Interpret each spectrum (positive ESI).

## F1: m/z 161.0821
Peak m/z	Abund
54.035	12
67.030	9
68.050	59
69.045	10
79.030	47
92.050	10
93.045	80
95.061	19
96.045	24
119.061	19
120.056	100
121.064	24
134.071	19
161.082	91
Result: Ion formula C8H9N4+; adduct and structure open. Retention time: 14.8 min.
Annotated peaks: 54.035 = C3H4N+ | 67.030 = C3H3N2+ | 68.050 = C4H6N+ | 69.045 = C3H5N2+ | 79.030 = C4H3N2+ | 92.050 = C6H6N+ | 93.045 = C5H5N2+ | 95.061 = C5H7N2+ | 119.061 = C7H7N2+ | 120.056 = C6H6N3+ | 121.064 = C6H7N3+• | 134.071 = C7H8N3+ | 161.082 = precursor

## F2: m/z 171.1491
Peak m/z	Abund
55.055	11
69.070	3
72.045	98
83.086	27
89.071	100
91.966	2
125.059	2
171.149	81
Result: Likely formula C9H18N2O ([M+H]+, ion C9H19N2O+). Retention time: 14.8 min.
Possible structures for C9H18N2O [M+H]+ (probability): 3-Cyclohexyl-1,1-dimethylurea, CN(C)C(=O)NC1CCCCC1: 19% | other: 81%
Annotated peaks: 55.055 = C4H7+ | 72.045 = C3H6NO+ | 83.086 = C6H11+ | 89.071 = C3H9N2O+ | 171.149 = precursor

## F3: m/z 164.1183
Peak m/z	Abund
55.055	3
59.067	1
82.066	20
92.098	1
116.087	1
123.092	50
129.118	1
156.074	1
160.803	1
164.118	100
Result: Ion formula C9H14N3+; adduct and structure open. Retention time: 14.8 min.
Annotated peaks: 55.055 = C4H7+ | 82.066 = C5H8N+ | 123.092 = C7H11N2+ | 164.118 = precursor

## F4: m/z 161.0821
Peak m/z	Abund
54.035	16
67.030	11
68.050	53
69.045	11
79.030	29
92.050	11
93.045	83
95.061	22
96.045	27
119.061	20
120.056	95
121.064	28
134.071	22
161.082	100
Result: Ion formula C8H9N4+; adduct and structure open. Retention time: 14.9 min.
Annotated peaks: 54.035 = C3H4N+ | 67.030 = C3H3N2+ | 68.050 = C4H6N+ | 69.045 = C3H5N2+ | 79.030 = C4H3N2+ | 92.050 = C6H6N+ | 93.045 = C5H5N2+ | 95.061 = C5H7N2+ | 119.061 = C7H7N2+ | 120.056 = C6H6N3+ | 121.064 = C6H7N3+• | 134.071 = C7H8N3+ | 161.082 = precursor

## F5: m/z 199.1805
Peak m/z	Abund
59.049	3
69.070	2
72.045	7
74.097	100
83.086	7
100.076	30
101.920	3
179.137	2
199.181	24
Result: Likely formula C11H22N2O ([M+H]+, ion C11H23N2O+). Likely class: Organic carbonic acids and derivatives. Retention time: 14.9 min.
Possible structures for C11H22N2O [M+H]+ (probability): 3-cyclohexyl-1,1-diethylurea, CCN(CC)C(=O)NC1CCCCC1: 20% | other: 80%
Annotated peaks: 72.045 = C3H6NO+ | 74.097 = C4H12N+ | 83.086 = C6H11+ | 100.076 = C5H10NO+ | 199.181 = precursor

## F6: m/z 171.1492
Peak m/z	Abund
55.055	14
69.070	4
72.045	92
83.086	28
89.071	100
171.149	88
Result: Likely formula C9H18N2O ([M+H]+, ion C9H19N2O+). Retention time: 14.9 min.
Possible structures for C9H18N2O [M+H]+ (probability): 3-Cyclohexyl-1,1-dimethylurea, CN(C)C(=O)NC1CCCCC1: 19% | other: 81%
Annotated peaks: 55.055 = C4H7+ | 69.070 = C5H9+ | 72.045 = C3H6NO+ | 83.086 = C6H11+ | 89.071 = C3H9N2O+ | 171.149 = precursor

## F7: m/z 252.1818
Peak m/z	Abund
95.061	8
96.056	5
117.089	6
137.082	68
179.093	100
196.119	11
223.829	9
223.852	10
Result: Likely formula C12H21N5O ([M+H]+, ion C12H22N5O+). Retention time: 14.9 min.
Annotated peaks: 95.061 = C5H7N2+ | 96.056 = C4H6N3+ | 137.082 = C6H9N4+ | 179.093 = C8H11N4O+ | 196.119 = C8H14N5O+

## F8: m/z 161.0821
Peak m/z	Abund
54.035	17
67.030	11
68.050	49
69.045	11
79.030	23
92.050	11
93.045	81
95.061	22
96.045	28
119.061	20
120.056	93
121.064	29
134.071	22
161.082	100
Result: Ion formula C8H9N4+; adduct and structure open. Retention time: 15.0 min.
Annotated peaks: 54.035 = C3H4N+ | 67.030 = C3H3N2+ | 68.050 = C4H6N+ | 69.045 = C3H5N2+ | 79.030 = C4H3N2+ | 92.050 = C6H6N+ | 93.045 = C5H5N2+ | 95.061 = C5H7N2+ | 119.061 = C7H7N2+ | 120.056 = C6H6N3+ | 121.064 = C6H7N3+• | 134.071 = C7H8N3+ | 161.082 = precursor

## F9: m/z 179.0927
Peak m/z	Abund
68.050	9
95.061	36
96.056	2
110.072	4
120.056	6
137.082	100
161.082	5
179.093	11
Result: Ion formula C8H11N4O+; adduct and structure open. Retention time: 15.0 min.
Annotated peaks: 68.050 = C4H6N+ | 95.061 = C5H7N2+ | 110.072 = C5H8N3+ | 120.056 = C6H6N3+ | 137.082 = C6H9N4+ | 161.082 = C8H9N4+ | 179.093 = precursor

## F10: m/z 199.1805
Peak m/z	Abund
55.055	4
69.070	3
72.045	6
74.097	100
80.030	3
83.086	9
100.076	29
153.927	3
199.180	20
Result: Likely formula C11H22N2O ([M+H]+, ion C11H23N2O+). Likely class: Organic carbonic acids and derivatives. Retention time: 15.0 min.
Possible structures for C11H22N2O [M+H]+ (probability): 3-cyclohexyl-1,1-diethylurea, CCN(CC)C(=O)NC1CCCCC1: 20% | other: 80%
Annotated peaks: 72.045 = C3H6NO+ | 74.097 = C4H12N+ | 83.086 = C6H11+ | 100.076 = C5H10NO+ | 199.180 = precursor

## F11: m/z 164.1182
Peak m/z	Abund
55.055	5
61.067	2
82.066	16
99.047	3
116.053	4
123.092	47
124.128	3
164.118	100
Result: Ion formula C9H14N3+; adduct and structure open. Retention time: 15.0 min.
Annotated peaks: 55.055 = C4H7+ | 82.066 = C5H8N+ | 123.092 = C7H11N2+ | 164.118 = precursor

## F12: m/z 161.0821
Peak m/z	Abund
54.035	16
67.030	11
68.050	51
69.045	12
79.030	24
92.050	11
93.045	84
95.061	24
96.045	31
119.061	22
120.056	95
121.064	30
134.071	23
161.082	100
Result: Ion formula C8H9N4+; adduct and structure open. Retention time: 15.0 min.
Annotated peaks: 54.035 = C3H4N+ | 67.030 = C3H3N2+ | 68.050 = C4H6N+ | 69.045 = C3H5N2+ | 79.030 = C4H3N2+ | 92.050 = C6H6N+ | 93.045 = C5H5N2+ | 95.061 = C5H7N2+ | 119.061 = C7H7N2+ | 120.056 = C6H6N3+ | 121.064 = C6H7N3+• | 134.071 = C7H8N3+ | 161.082 = precursor

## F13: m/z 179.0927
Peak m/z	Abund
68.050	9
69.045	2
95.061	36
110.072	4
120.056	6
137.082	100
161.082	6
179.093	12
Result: Ion formula C8H11N4O+; adduct and structure open. Retention time: 15.0 min.
Annotated peaks: 68.050 = C4H6N+ | 95.061 = C5H7N2+ | 120.056 = C6H6N3+ | 137.082 = C6H9N4+ | 161.082 = C8H9N4+ | 179.093 = precursor

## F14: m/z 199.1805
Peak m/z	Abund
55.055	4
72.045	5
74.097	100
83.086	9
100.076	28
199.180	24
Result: Likely formula C11H22N2O ([M+H]+, ion C11H23N2O+). Likely class: Organic carbonic acids and derivatives. Retention time: 15.1 min.
Possible structures for C11H22N2O [M+H]+ (probability): 3-cyclohexyl-1,1-diethylurea, CCN(CC)C(=O)NC1CCCCC1: 20% | other: 80%
Annotated peaks: 55.055 = C4H7+ | 72.045 = C3H6NO+ | 74.097 = C4H12N+ | 83.086 = C6H11+ | 100.076 = C5H10NO+ | 199.180 = precursor

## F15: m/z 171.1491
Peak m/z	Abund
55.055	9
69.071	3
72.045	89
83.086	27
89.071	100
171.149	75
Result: Likely formula C9H18N2O ([M+H]+, ion C9H19N2O+). Retention time: 15.1 min.
Possible structures for C9H18N2O [M+H]+ (probability): 3-Cyclohexyl-1,1-dimethylurea, CN(C)C(=O)NC1CCCCC1: 19% | other: 81%
Annotated peaks: 55.055 = C4H7+ | 72.045 = C3H6NO+ | 83.086 = C6H11+ | 89.071 = C3H9N2O+ | 171.149 = precursor

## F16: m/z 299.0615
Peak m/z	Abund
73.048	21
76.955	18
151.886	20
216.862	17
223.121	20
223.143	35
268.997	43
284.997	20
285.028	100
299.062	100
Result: No confident match or formula. Retention time: 15.1 min.

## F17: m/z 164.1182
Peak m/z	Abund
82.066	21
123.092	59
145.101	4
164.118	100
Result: Ion formula C9H14N3+; adduct and structure open. Retention time: 15.1 min.
Annotated peaks: 82.066 = C5H8N+ | 123.092 = C7H11N2+ | 164.118 = precursor

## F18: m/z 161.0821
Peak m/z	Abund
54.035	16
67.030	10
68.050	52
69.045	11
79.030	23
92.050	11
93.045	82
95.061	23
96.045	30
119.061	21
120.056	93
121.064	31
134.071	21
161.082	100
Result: Ion formula C8H9N4+; adduct and structure open. Retention time: 15.1 min.
Annotated peaks: 54.035 = C3H4N+ | 67.030 = C3H3N2+ | 68.050 = C4H6N+ | 69.045 = C3H5N2+ | 79.030 = C4H3N2+ | 92.050 = C6H6N+ | 93.045 = C5H5N2+ | 95.061 = C5H7N2+ | 119.061 = C7H7N2+ | 120.056 = C6H6N3+ | 121.064 = C6H7N3+• | 134.071 = C7H8N3+ | 161.082 = precursor

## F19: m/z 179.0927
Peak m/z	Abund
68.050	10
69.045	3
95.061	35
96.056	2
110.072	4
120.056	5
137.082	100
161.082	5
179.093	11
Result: Ion formula C8H11N4O+; adduct and structure open. Retention time: 15.1 min.
Annotated peaks: 68.050 = C4H6N+ | 95.061 = C5H7N2+ | 110.072 = C5H8N3+ | 120.056 = C6H6N3+ | 137.082 = C6H9N4+ | 161.082 = C8H9N4+ | 179.093 = precursor

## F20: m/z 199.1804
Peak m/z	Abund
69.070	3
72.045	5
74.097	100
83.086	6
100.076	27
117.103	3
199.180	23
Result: Likely formula C11H22N2O ([M+H]+, ion C11H23N2O+). Likely class: Organic carbonic acids and derivatives. Retention time: 15.1 min.
Possible structures for C11H22N2O [M+H]+ (probability): 3-cyclohexyl-1,1-diethylurea, CCN(CC)C(=O)NC1CCCCC1: 20% | other: 80%
Annotated peaks: 72.045 = C3H6NO+ | 74.097 = C4H12N+ | 83.086 = C6H11+ | 100.076 = C5H10NO+ | 199.180 = precursor

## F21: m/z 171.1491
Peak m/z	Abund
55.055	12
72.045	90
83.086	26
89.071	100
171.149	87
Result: Likely formula C9H18N2O ([M+H]+, ion C9H19N2O+). Retention time: 15.2 min.
Possible structures for C9H18N2O [M+H]+ (probability): 3-Cyclohexyl-1,1-dimethylurea, CN(C)C(=O)NC1CCCCC1: 19% | other: 81%
Annotated peaks: 55.055 = C4H7+ | 72.045 = C3H6NO+ | 83.086 = C6H11+ | 89.071 = C3H9N2O+ | 171.149 = precursor

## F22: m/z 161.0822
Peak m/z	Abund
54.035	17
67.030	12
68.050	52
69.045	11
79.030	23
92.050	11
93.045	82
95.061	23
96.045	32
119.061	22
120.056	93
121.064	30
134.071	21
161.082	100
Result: Ion formula C8H9N4+; adduct and structure open. Retention time: 15.2 min.
Annotated peaks: 54.035 = C3H4N+ | 67.030 = C3H3N2+ | 68.050 = C4H6N+ | 69.045 = C3H5N2+ | 79.030 = C4H3N2+ | 92.050 = C6H6N+ | 93.045 = C5H5N2+ | 95.061 = C5H7N2+ | 119.061 = C7H7N2+ | 120.056 = C6H6N3+ | 121.064 = C6H7N3+• | 134.071 = C7H8N3+ | 161.082 = precursor

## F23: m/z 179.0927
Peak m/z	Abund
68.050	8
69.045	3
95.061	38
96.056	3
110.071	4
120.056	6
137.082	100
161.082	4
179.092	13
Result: Ion formula C8H11N4O+; adduct and structure open. Retention time: 15.2 min.
Annotated peaks: 68.050 = C4H6N+ | 95.061 = C5H7N2+ | 110.071 = C5H8N3+ | 120.056 = C6H6N3+ | 137.082 = C6H9N4+ | 161.082 = C8H9N4+ | 179.092 = precursor

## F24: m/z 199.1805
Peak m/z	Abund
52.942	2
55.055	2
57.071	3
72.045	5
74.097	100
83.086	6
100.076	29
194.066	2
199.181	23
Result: Likely formula C11H22N2O ([M+H]+, ion C11H23N2O+). Likely class: Organic carbonic acids and derivatives. Retention time: 15.2 min.
Possible structures for C11H22N2O [M+H]+ (probability): 3-cyclohexyl-1,1-diethylurea, CCN(CC)C(=O)NC1CCCCC1: 20% | other: 80%
Annotated peaks: 72.045 = C3H6NO+ | 74.097 = C4H12N+ | 83.086 = C6H11+ | 100.076 = C5H10NO+ | 199.181 = precursor

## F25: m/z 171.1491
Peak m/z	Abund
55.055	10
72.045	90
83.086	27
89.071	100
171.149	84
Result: Likely formula C9H18N2O ([M+H]+, ion C9H19N2O+). Retention time: 15.2 min.
Possible structures for C9H18N2O [M+H]+ (probability): 3-Cyclohexyl-1,1-dimethylurea, CN(C)C(=O)NC1CCCCC1: 19% | other: 81%
Annotated peaks: 55.055 = C4H7+ | 72.045 = C3H6NO+ | 83.086 = C6H11+ | 89.071 = C3H9N2O+ | 171.149 = precursor

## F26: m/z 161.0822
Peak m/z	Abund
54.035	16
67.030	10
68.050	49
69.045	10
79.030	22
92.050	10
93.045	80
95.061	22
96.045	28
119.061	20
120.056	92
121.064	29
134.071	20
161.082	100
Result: Ion formula C8H9N4+; adduct and structure open. Retention time: 15.3 min.
Annotated peaks: 54.035 = C3H4N+ | 67.030 = C3H3N2+ | 68.050 = C4H6N+ | 69.045 = C3H5N2+ | 79.030 = C4H3N2+ | 92.050 = C6H6N+ | 93.045 = C5H5N2+ | 95.061 = C5H7N2+ | 119.061 = C7H7N2+ | 120.056 = C6H6N3+ | 121.064 = C6H7N3+• | 134.071 = C7H8N3+ | 161.082 = precursor

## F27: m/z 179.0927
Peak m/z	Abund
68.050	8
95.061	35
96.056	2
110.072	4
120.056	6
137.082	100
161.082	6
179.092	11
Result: Ion formula C8H11N4O+; adduct and structure open. Retention time: 15.3 min.
Annotated peaks: 68.050 = C4H6N+ | 95.061 = C5H7N2+ | 120.056 = C6H6N3+ | 137.082 = C6H9N4+ | 161.082 = C8H9N4+ | 179.092 = precursor

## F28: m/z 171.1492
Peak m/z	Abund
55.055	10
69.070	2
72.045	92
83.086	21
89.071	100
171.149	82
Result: Likely formula C9H18N2O ([M+H]+, ion C9H19N2O+). Retention time: 15.3 min.
Possible structures for C9H18N2O [M+H]+ (probability): 3-Cyclohexyl-1,1-dimethylurea, CN(C)C(=O)NC1CCCCC1: 19% | other: 81%
Annotated peaks: 55.055 = C4H7+ | 72.045 = C3H6NO+ | 83.086 = C6H11+ | 89.071 = C3H9N2O+ | 171.149 = precursor

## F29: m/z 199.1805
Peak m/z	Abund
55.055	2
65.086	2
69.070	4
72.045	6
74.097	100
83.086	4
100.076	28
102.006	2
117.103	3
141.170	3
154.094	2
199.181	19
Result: Likely formula C11H22N2O ([M+H]+, ion C11H23N2O+). Likely class: Organic carbonic acids and derivatives. Retention time: 15.3 min.
Possible structures for C11H22N2O [M+H]+ (probability): 3-cyclohexyl-1,1-diethylurea, CCN(CC)C(=O)NC1CCCCC1: 20% | other: 80%
Annotated peaks: 69.070 = C5H9+ | 72.045 = C3H6NO+ | 74.097 = C4H12N+ | 83.086 = C6H11+ | 100.076 = C5H10NO+ | 199.181 = precursor

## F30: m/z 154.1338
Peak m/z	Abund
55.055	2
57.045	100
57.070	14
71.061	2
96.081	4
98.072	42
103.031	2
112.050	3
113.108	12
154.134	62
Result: Likely formula C8H15N3 ([M+H]+, ion C8H16N3+). Retention time: 15.4 min.
Annotated peaks: 57.045 = C2H5N2+ | 57.070 = C4H9+ | 96.081 = C6H10N+ | 98.072 = C4H8N3+ | 113.108 = C6H13N2+ | 154.134 = precursor

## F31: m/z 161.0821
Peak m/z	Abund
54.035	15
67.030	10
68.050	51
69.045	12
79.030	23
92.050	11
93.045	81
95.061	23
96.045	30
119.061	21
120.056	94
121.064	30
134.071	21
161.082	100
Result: Ion formula C8H9N4+; adduct and structure open. Retention time: 15.4 min.
Annotated peaks: 54.035 = C3H4N+ | 67.030 = C3H3N2+ | 68.050 = C4H6N+ | 69.045 = C3H5N2+ | 79.030 = C4H3N2+ | 92.050 = C6H6N+ | 93.045 = C5H5N2+ | 95.061 = C5H7N2+ | 119.061 = C7H7N2+ | 120.056 = C6H6N3+ | 121.064 = C6H7N3+• | 134.071 = C7H8N3+ | 161.082 = precursor

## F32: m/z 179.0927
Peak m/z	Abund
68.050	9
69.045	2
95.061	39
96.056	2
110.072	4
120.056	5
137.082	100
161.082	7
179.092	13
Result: Ion formula C8H11N4O+; adduct and structure open. Retention time: 15.4 min.
Annotated peaks: 68.050 = C4H6N+ | 95.061 = C5H7N2+ | 110.072 = C5H8N3+ | 120.056 = C6H6N3+ | 137.082 = C6H9N4+ | 161.082 = C8H9N4+ | 179.092 = precursor

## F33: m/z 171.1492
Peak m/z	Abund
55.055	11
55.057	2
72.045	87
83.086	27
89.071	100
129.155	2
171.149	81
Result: Likely formula C9H18N2O ([M+H]+, ion C9H19N2O+). Retention time: 15.4 min.
Possible structures for C9H18N2O [M+H]+ (probability): 3-Cyclohexyl-1,1-dimethylurea, CN(C)C(=O)NC1CCCCC1: 19% | other: 81%
Annotated peaks: 55.055 = C4H7+ | 72.045 = C3H6NO+ | 83.086 = C6H11+ | 89.071 = C3H9N2O+ | 171.149 = precursor

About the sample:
Source given for the study: environmental samples
MS platform: Q Exactive
Preparation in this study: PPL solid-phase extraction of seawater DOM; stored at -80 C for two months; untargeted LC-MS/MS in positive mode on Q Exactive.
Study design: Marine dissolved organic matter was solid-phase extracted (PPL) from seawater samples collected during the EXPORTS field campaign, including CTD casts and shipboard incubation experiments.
Method: LC-MS/MS positive mode, Q Exactive
Setting: shipboard incubation experiment
Material: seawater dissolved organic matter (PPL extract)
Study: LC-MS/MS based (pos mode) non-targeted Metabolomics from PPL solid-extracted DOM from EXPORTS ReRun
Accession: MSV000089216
